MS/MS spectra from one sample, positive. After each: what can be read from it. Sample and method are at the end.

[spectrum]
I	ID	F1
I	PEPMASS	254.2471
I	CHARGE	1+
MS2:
95.0852   0.055 = C7H11+;
97.1008   0.091 = C7H13+;
100.0754   0.051 = C5H10NO+;
109.1009   0.054 = C8H13+;
114.0911   0.100 = C6H12NO+;
121.1010   0.060 = C9H13+;
123.1167   0.054 = C9H15+;
128.1068   0.076 = C7H14NO+;
135.1168   0.103 = C10H15+;
149.1324   0.093;
163.1480   0.073;
219.2107   0.360 = C16H27+ loss of H2O + NH3;
237.2212   0.306 = C16H29O+ loss of NH3;
254.2475   1.000 = precursor
Annotation: Likely formula C16H31NO ([M+H]+, ion C16H32NO+). Estimated probability 0.91. Retention 20.5 min.

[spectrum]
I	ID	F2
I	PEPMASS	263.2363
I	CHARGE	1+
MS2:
95.0849   0.034 = C7H11+;
97.0999   0.030;
106.9326   0.028;
123.1162   0.105 = C9H15+;
135.0802   0.396 = C9H11O+;
136.0842   0.030;
147.0798   0.031;
151.0752   0.050;
158.8661   0.028;
161.0951   0.090;
165.0918   0.048;
189.1267   0.081;
245.2269   0.055 = C18H29+ loss of H2O;
263.2367   1.000 = precursor
Annotation: The ion is C18H31O+. Estimated probability 0.93. Retention 20.4 min.

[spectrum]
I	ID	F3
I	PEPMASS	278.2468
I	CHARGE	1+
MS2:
95.0851   0.042 = C7H11+;
109.1008   0.042 = C8H13+;
123.1165   0.043 = C9H15+;
135.1169   0.028 = C10H15+;
137.1321   0.036 = C10H17+;
149.1321   0.041 = C11H17+;
151.1478   0.025 = C11H19+;
163.1479   0.039 = C12H19+;
173.1325   0.022;
177.1638   0.032 = C13H21+;
233.2262   0.026 = C17H29+ loss of CH3NO;
243.2104   0.209 = C18H27+ loss of H2O + NH3;
261.2210   0.477 = C18H29O+ loss of NH3;
278.2483   1.000 = precursor
Annotation: The ion is C18H32NO+. Estimated probability 0.99. Retention 20.5 min.

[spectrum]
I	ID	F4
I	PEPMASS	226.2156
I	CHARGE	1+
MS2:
95.0851   0.034 = C7H11+;
97.1008   0.033 = C7H13+;
100.0751   0.028 = C5H10NO+;
109.1007   0.044 = C8H13+;
111.1165   0.042 = C8H15+;
114.0910   0.048 = C6H12NO+;
121.1010   0.034 = C9H13+;
128.1067   0.040 = C7H14NO+ loss of C7H14;
135.1167   0.058;
142.1225   0.030 = C8H16NO+ loss of C6H12;
149.1322   0.029 = C11H17+ loss of C3H11NO;
191.1790   0.281 = C14H23+ loss of H2O + NH3;
209.1896   0.250 = C14H25O+ loss of NH3;
226.2161   1.000 = precursor
Annotation: The ion is C14H28NO+. Estimated probability 0.92. Retention 20.2 min.

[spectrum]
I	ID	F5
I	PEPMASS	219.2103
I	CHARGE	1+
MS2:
93.0695   0.071 = C7H9+;
95.0852   0.074 = C7H11+;
107.0854   0.099 = C8H11+;
109.1010   0.055 = C8H13+;
121.1011   0.202 = C9H13+ loss of C7H14;
123.1167   0.050 = C9H15+ loss of C7H12;
135.1169   0.323 = C10H15+ loss of C6H12;
137.1324   0.058 = C10H17+ loss of C6H10;
149.1324   0.258 = C11H17+ loss of C5H10;
151.1481   0.022 = C11H19+ loss of C5H8;
163.1481   0.174 = C12H19+ loss of C4H8;
177.1638   0.069 = C13H21+ loss of C3H6;
191.1795   0.015 = C14H23+ loss of C2H4;
219.2108   1.000 = precursor
Annotation: The ion is C16H27+. Estimated probability 1.00. Retention 20.8 min.

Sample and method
Species: Homo sapiens
Instrument: LTQ Orbitrap Velos
Method: lipidomics, positive mode
Treatment: MERS-CoV delta35 mutant infection
Material: Calu-3 2B4 cells
Time: 12 hours
Data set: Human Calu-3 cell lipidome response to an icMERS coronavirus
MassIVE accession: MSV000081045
